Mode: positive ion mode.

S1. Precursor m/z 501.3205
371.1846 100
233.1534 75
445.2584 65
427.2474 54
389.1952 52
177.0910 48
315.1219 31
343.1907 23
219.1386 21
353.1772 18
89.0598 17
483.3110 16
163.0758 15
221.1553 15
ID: The ion is C30H45O6+. RT = 1142 s.
Annotated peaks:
  163.0758 C10H11O2+
  177.0910 C11H13O2+
  219.1386 C14H19O2+
  233.1534 C15H21O2+
  315.1219 C18H19O5+ loss of C12H26O
  343.1907 C21H27O4+ loss of C9H18O2
  371.1846 C22H27O5+ loss of C8H18O
  389.1952 C22H29O6+ loss of C8H16
  427.2474 C26H35O5+ loss of C4H10O
  445.2584 C26H37O6+ loss of C4H8
  483.3110 C30H43O5+ loss of H2O

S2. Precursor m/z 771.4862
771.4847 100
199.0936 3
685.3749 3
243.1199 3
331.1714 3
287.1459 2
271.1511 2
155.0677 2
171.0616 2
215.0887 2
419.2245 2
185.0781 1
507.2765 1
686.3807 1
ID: C39H72NaO13+; most likely C39H72O13 as [M+Na]+. No structure assigned. Likely class: Benzene and substituted derivatives. RT = 1157 s.
Annotated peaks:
  155.0677 C6H12NaO3+
  171.0616 C6H12NaO4+
  185.0781 C7H14NaO4+
  199.0936 C8H16NaO4+
  215.0887 C8H16NaO5+
  243.1199 C10H20NaO5+
  271.1511 C12H24NaO5+
  287.1459 C12H24NaO6+
  331.1714 C14H28NaO7+
  419.2245 C18H36NaO9+
  685.3749 C33H58NaO13+ loss of C6H14
  771.4847 precursor

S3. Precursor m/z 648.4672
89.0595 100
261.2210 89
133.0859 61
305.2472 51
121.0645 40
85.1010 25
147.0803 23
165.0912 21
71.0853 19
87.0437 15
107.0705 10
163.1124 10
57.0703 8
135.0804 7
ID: Level 3: related to the [M+NH4]+ ion of Nonoxynol-9, CCCCCCCCCc1ccc(OCCOCCOCCOCCOCCOCCOCCOCCOCCO)cc1, with +CH2 (+14.0157 Da). 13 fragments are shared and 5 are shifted. Formula C34H62O10, [M+NH4]+. Most simply one more CH2 (methylated form or homolog), position undetermined. Treat the relationship as a lead only. RT = 1180 s.
Annotated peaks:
  57.0703 C4H9+
  71.0853 C5H11+
  85.1010 C6H13+
  87.0437 C4H7O2+
  107.0705 C4H11O3+
  121.0645 C8H9O+
  135.0804 C9H11O+
  147.0803 C10H11O+
  163.1124 C11H15O+
  165.0912 C10H13O2+
  261.2210 C18H29O+
  305.2472 C20H33O2+

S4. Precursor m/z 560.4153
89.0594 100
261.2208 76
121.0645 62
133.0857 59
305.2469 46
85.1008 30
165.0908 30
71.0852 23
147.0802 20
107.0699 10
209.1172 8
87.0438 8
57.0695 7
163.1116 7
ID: C30H58NO8+; most likely C30H54O8 as [M+NH4]+. No structure assigned. RT = 1186 s.
Annotated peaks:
  57.0695 C4H9+
  71.0852 C5H11+
  85.1008 C6H13+
  87.0438 C4H7O2+
  107.0699 C4H11O3+
  121.0645 C8H9O+
  147.0802 C10H11O+
  163.1116 C11H15O+
  165.0908 C10H13O2+
  209.1172 C12H17O3+
  261.2208 C18H29O+
  305.2469 C20H33O2+

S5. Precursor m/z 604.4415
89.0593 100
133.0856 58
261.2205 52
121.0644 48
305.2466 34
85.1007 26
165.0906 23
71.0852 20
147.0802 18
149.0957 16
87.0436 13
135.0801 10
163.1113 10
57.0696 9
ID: Level 3: related to the [M+NH4]+ ion of Nonoxynol-9, CCCCCCCCCc1ccc(OCCOCCOCCOCCOCCOCCOCCOCCOCCO)cc1, with -CH2O (-30.0106 Da). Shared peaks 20, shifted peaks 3. Formula C32H58O9, [M+NH4]+. Treat the relationship as a lead only. RT = 1192 s.
Annotated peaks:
  57.0696 C4H9+
  71.0852 C5H11+
  85.1007 C6H13+
  87.0436 C4H7O2+
  121.0644 C8H9O+
  135.0801 C9H11O+
  147.0802 C10H11O+
  149.0957 C10H13O+
  163.1113 C11H15O+
  165.0906 C10H13O2+
  261.2205 C18H29O+
  305.2466 C20H33O2+

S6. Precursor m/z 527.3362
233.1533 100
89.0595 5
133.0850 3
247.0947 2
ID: The ion is C32H47O6+. RT = 1202 s.
Annotated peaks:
  233.1533 C15H21O2+

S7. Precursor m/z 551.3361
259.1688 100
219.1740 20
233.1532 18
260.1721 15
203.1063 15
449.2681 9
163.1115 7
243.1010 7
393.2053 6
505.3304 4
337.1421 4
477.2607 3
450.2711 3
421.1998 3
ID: Tentative composition C34H47O6+. RT = 1208 s.
Annotated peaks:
  163.1115 C11H15O+
  203.1063 C13H15O2+
  219.1740 C15H23O+
  233.1532 C15H21O2+
  243.1010 C15H15O3+
  259.1688 C17H23O2+
  393.2053 C25H29O4+ loss of C9H18O2
  449.2681 C29H37O4+ loss of C5H10O2
  505.3304 C33H45O4+ loss of CH2O2

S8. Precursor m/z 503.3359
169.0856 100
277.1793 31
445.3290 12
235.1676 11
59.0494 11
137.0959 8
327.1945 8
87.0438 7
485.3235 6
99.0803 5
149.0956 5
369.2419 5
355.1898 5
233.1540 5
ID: Tentative composition C30H47O6+. RT = 1209 s.
Annotated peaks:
  59.0494 C3H7O+
  87.0438 C4H7O2+
  99.0803 C6H11O+
  137.0959 C9H13O+
  149.0956 C10H13O+
  169.0856 C9H13O3+
  233.1540 C15H21O2+
  235.1676 C15H23O2+
  277.1793 C17H25O3+
  327.1945 C21H27O3+ loss of C9H20O3
  369.2419 C24H33O3+ loss of C6H14O3
  445.3290 C28H45O4+ loss of C2H2O2
  485.3235 C30H45O5+ loss of H2O

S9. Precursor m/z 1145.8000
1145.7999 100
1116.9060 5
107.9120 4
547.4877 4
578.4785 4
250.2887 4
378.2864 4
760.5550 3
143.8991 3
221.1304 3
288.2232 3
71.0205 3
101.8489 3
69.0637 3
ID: Unassigned. RT = 1237 s

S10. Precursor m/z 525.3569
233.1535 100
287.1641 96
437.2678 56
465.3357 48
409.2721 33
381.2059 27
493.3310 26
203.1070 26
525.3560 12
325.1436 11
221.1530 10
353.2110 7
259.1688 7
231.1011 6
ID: The ion is C33H49O5+. RT = 1262 s.
Annotated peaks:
  203.1070 C13H15O2+
  221.1530 C14H21O2+
  231.1011 C14H15O3+
  233.1535 C15H21O2+
  259.1688 C17H23O2+
  287.1641 C18H23O3+
  325.1436 C20H21O4+
  353.2110 C23H29O3+ loss of C10H20O2
  381.2059 C24H29O4+ loss of C9H20O
  409.2721 C27H37O3+ loss of C6H12O2
  437.2678 C28H37O4+ loss of C5H12O
  465.3357 C31H45O3+ loss of C2H4O2
  493.3310 C32H45O4+ loss of CH4O
  525.3560 precursor
Structure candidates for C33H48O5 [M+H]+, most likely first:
  COC(=O)CCc1cc(C(C)(C)C)c(O)c(C(C)(C)C)c1C(=O)c1cc(C(C)(C)C)c(O)c(C(C)(C)C)c1 (0.10)
  not listed (0.90)

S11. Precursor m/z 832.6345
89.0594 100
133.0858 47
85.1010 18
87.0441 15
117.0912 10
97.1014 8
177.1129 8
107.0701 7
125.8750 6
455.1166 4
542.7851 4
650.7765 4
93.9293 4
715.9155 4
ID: C42H90NO14+; most likely C42H86O14 as [M+NH4]+. No structure assigned. Likely class: Organooxygen compounds. RT = 1289 s.
Annotated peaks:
  85.1010 C6H13+
  87.0441 C4H7O2+
  89.0594 C4H9O2+
  97.1014 C7H13+
  107.0701 C4H11O3+
  117.0912 C6H13O2+
  133.0858 C6H13O3+
Structure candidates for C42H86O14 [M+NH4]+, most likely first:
  CCCCCCCCCCCCCCCCOCCOCCOCCOCCOCCOCCOCCOCCOCCOCCOCCOCCOCCO (0.30)
  not listed (0.70)

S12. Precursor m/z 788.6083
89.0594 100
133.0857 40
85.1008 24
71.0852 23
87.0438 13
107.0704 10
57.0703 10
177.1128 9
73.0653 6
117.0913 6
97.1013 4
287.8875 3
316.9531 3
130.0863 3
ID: C40H86NO13+; most likely C40H82O13 as [M+NH4]+. No structure assigned. Likely class: Organooxygen compounds. RT = 1292 s.
Annotated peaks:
  57.0703 C4H9+
  71.0852 C5H11+
  73.0653 C4H9O+
  85.1008 C6H13+
  87.0438 C4H7O2+
  89.0594 C4H9O2+
  107.0704 C4H11O3+
  117.0913 C6H13O2+
  133.0857 C6H13O3+
Structure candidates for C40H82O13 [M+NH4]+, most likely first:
  CCCCCCCCCCCCCCCCOCCOCCOCCOCCOCCOCCOCCOCCOCCOCCOCCOCCO (0.30)
  not listed (0.70)

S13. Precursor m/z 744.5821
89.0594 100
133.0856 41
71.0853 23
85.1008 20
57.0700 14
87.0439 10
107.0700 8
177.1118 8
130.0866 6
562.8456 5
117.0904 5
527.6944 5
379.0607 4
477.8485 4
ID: C38H82NO12+; most likely C38H78O12 as [M+NH4]+. No structure assigned. Likely class: Organooxygen compounds. RT = 1293 s.
Annotated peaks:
  57.0700 C4H9+
  71.0853 C5H11+
  85.1008 C6H13+
  87.0439 C4H7O2+
  89.0594 C4H9O2+
  107.0700 C4H11O3+
  117.0904 C6H13O2+
  133.0856 C6H13O3+
  177.1118 C8H17O4+
Structure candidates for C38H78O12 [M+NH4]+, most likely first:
  CCCCCCCCCCCCCCCCOCCOCCOCCOCCOCCOCCOCCOCCOCCOCCOCCO (0.44)
  not listed (0.56)

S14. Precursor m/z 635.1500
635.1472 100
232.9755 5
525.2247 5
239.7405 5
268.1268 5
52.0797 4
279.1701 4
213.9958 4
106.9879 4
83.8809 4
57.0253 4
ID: Unknown. RT = 1301 s

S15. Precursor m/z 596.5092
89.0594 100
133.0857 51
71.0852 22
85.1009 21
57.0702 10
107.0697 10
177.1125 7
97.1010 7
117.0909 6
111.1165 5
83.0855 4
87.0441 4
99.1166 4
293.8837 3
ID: C32H70NO8+; most likely C32H66O8 as [M+NH4]+. No structure assigned. Likely class: Organooxygen compounds. RT = 1346 s.
Annotated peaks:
  57.0702 C4H9+
  71.0852 C5H11+
  83.0855 C6H11+
  85.1009 C6H13+
  97.1010 C7H13+
  107.0697 C4H11O3+
  111.1165 C8H15+
  117.0909 C6H13O2+
Structure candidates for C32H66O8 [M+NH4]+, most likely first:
  CCCCCCCCCCCCCCCCCCOCCOCCOCCOCCOCCOCCOCCO (0.51)
  not listed (0.49)

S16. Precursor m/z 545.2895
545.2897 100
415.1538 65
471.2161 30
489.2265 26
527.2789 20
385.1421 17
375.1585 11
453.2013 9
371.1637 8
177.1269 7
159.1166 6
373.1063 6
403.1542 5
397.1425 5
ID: Tentative composition C34H41O6+. RT = 1348 s.
Annotated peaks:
  159.1166 C12H15+
  177.1269 C12H17O+
  371.1637 C25H23O3+ loss of C9H18O3
  373.1063 C23H17O5+ loss of C11H24O
  375.1585 C24H23O4+ loss of C10H18O2
  385.1421 C25H21O4+ loss of C9H20O2
  403.1542 C25H23O5+ loss of C9H18O
  415.1538 C26H23O5+ loss of C8H18O
  471.2161 C30H31O5+ loss of C4H10O
  489.2265 C30H33O6+ loss of C4H8
  527.2789 C34H39O5+ loss of H2O
  545.2897 precursor

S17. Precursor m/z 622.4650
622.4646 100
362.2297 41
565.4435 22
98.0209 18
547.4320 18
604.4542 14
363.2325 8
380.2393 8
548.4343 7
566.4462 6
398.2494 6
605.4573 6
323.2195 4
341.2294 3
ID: C34H65NNaO7+; most likely C34H65NO7 as [M+Na]+. No structure assigned. Likely class: Carboxylic acids and derivatives. RT = 1367 s.
Annotated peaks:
  98.0209 C2H5NNaO2+
  341.2294 C17H34NaO5+
  362.2297 C19H33NNaO4+
  380.2393 C19H35NNaO5+
  398.2494 C19H37NNaO6+
  547.4320 C32H60NaO5+ loss of C2H5NO2
  604.4542 C34H63NNaO6+ loss of H2O
  622.4646 precursor

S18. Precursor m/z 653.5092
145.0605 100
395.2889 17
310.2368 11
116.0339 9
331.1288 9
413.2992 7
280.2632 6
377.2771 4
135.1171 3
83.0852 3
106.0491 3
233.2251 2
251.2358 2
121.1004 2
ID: C37H69N2O7+; most likely C37H68N2O7 as [M+H]+. No structure assigned. Likely class: Carboxylic acids and derivatives. RT = 1391 s.
Annotated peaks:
  116.0339 C4H6NO3+
  145.0605 C5H9N2O3+
  280.2632 C18H34NO+
  310.2368 C18H32NO3+
  395.2889 C22H39N2O4+
  413.2992 C22H41N2O5+
Structure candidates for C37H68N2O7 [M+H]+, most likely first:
  CC(C)CCCCCCCC=CCCC(=O)OC(CCCCCCCCCCCC(C)C)CC(=O)NCC(=O)NC(CO)C(=O)O (0.46)
  CCCCCC=CCCCCCCCC(=O)OC(CCCCCCCC)CCCCCCCC(=O)NCC(=O)NC(CO)C(=O)O (0.09)
  not listed (0.45)

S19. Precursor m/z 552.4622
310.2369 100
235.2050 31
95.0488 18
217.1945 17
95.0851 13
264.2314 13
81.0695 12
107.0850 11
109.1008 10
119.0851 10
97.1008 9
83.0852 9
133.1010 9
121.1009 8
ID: The ion is C33H62NO5+. Likely class: Carboxylic acids and derivatives. RT = 1400 s.
Annotated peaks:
  81.0695 C6H9+
  83.0852 C6H11+
  95.0488 C6H7O+
  95.0851 C7H11+
  97.1008 C7H13+
  107.0850 C8H11+
  109.1008 C8H13+
  119.0851 C9H11+
  121.1009 C9H13+
  133.1010 C10H13+
  217.1945 C16H25+
  235.2050 C16H27O+
  264.2314 C17H30NO+
  310.2369 C18H32NO3+

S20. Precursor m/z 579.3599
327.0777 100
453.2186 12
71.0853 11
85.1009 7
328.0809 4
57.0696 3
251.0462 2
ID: C36H52O4P+; most likely C36H51O4P as [M+H]+. No structure assigned. Likely class: Organic phosphoric acids and derivatives. RT = 1427 s.
Annotated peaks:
  71.0853 C5H11+
  85.1009 C6H13+
  327.0777 C18H16O4P+
  453.2186 C27H34O4P+ loss of C9H18
Structure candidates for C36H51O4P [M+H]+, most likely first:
  bis(4-nonylphenyl) phenyl phosphate, CCCCCCCCCc1ccc(OP(=O)(Oc2ccccc2)Oc2ccc(CCCCCCCCC)cc2)cc1 (0.05)
  bis(2-nonylphenyl) phenyl phosphate, CCCCCCCCCc1ccccc1OP(=O)(Oc1ccccc1)Oc1ccccc1CCCCCCCCC (0.05)
  not listed (0.90)

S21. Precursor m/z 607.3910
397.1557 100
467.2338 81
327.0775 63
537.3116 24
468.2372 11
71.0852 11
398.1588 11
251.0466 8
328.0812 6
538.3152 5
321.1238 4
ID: C38H56O4P+; most likely C38H55O4P as [M+H]+. No structure assigned. Likely class: Organic phosphoric acids and derivatives. RT = 1454 s.
Annotated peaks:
  71.0852 C5H11+
  251.0466 C12H12O4P+
  321.1238 C17H22O4P+
  327.0775 C18H16O4P+
  397.1557 C23H26O4P+
  467.2338 C28H36O4P+ loss of C10H20
  537.3116 C33H46O4P+ loss of C5H10
Structure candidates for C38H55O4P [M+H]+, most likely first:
  CCC(C)(C)c1ccc(OP(=O)(Oc2ccccc2)Oc2ccc(C(C)(C)CC)cc2C(C)(C)CC)c(C(C)(C)CC)c1 (in silico) (0.11)
  CCC(C)(C)c1ccc(OP(=O)(Oc2ccc(C(C)(C)CC)cc2)Oc2ccc(C(C)(C)CC)cc2C(C)(C)CC)cc1 (in silico) (0.05)
  not listed (0.84)

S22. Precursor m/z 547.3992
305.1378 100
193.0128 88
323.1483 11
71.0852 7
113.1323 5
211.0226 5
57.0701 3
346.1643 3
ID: The ion is C33H55O6+. Likely class: Benzene and substituted derivatives. RT = 1461 s.
Annotated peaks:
  71.0852 C5H11+
  113.1323 C8H17+
  193.0128 C9H5O5+
  211.0226 C9H7O6+
  305.1378 C17H21O5+
  323.1483 C17H23O6+

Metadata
Organism: Ostreopsis
Acquired on: LTQ Orbitrap Elite
Preparation in this study: Culture supernatant extracted by solid phase extraction on PPL at pH 2 or pH 8, eluted with methanol; LC-MS/MS on LTQ Orbitrap Elite, HCD 25 fragmentation in some runs.
Method: high m/z range
Extract: PPL solid phase extraction at pH 8
Material: culture supernatant
Data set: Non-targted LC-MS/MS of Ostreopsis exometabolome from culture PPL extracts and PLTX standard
